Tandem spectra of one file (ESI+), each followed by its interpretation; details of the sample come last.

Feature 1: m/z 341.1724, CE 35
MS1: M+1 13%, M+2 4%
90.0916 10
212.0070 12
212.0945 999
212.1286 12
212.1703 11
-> C13H29N2O6S+ fits the precursor and fragments; [M+H]+ of C13H28N2O6S. Structure not assigned. tR 5.7 min.
Annotated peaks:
212.0945 C7H18NO4S+

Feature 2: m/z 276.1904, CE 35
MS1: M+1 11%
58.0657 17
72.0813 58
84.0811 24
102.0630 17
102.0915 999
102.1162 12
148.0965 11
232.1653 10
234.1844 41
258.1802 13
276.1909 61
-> Likely formula C12H25N3O4 ([M+H]+, ion C12H26N3O4+). Likely class: Carboxylic acids and derivatives. tR 6.9 min.
Annotated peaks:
72.0813 C4H10N+
102.0915 C5H12NO+
276.1909 C12H26N3O4+ (precursor)

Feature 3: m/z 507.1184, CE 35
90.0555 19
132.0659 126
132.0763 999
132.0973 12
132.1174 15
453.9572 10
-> Best formula C19H19FN8O6S as [M+H]+; not identified further. tR 7.4 min.
Annotated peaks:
132.0659 C5H10NO3+
132.0763 C4H10N3O2+

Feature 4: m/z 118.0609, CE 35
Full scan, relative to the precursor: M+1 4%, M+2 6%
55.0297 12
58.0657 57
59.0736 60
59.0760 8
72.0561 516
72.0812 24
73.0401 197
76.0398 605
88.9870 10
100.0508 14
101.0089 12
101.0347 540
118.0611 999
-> Likely formula C3H7N3O2 ([M+H]+, ion C3H8N3O2+). Likely class: Carboxylic acids and derivatives. tR 8.2 min.
Annotated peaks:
73.0401 C2H5N2O+ (loss of CH3NO)
76.0398 C2H6NO2+ (loss of CH2N2)
101.0347 C3H5N2O2+ (loss of NH3)
118.0611 C3H8N3O2+ (precursor)

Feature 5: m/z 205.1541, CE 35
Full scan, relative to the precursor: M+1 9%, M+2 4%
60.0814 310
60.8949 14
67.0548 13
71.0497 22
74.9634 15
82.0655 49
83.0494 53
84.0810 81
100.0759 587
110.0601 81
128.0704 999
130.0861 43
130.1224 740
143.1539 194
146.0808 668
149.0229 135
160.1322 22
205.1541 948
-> Ion formula C9H21N2O3+; adduct and structure open. Likely class: Carboxylic acids and derivatives. tR 9.5 min.
Annotated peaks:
60.0814 C3H10N+
82.0655 C5H8N+
83.0494 C5H7O+
84.0810 C5H10N+
100.0759 C5H10NO+
110.0601 C6H8NO+ (loss of C3H13NO2)
128.0704 C6H10NO2+ (loss of C3H11NO)
130.0861 C6H12NO2+ (loss of C3H9NO)
130.1224 C7H16NO+ (loss of C2H5NO2)
143.1539 C8H19N2+ (loss of CH2O3)
146.0808 C6H12NO3+ (loss of C3H9N)
205.1541 C9H21N2O3+ (precursor)
Candidates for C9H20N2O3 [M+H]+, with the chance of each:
3-Hydroxy-N6,N6,N6-trimethyl-lysine, C[N+](C)(C)CCCC(O)C(N)C(=O)[O-] (38%)
other (62%)

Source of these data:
Organism or sample type: Mus musculus
MS platform: Thermo Q Exactive Orbitrap
Genotype: Akita diabetic dam
Material: fetal brain
Health: diabetic pregnancy (hyperglycemic)
Time: embryonic day 18
Treatment: 13C-glucose infusion of dam for 3 hours
Run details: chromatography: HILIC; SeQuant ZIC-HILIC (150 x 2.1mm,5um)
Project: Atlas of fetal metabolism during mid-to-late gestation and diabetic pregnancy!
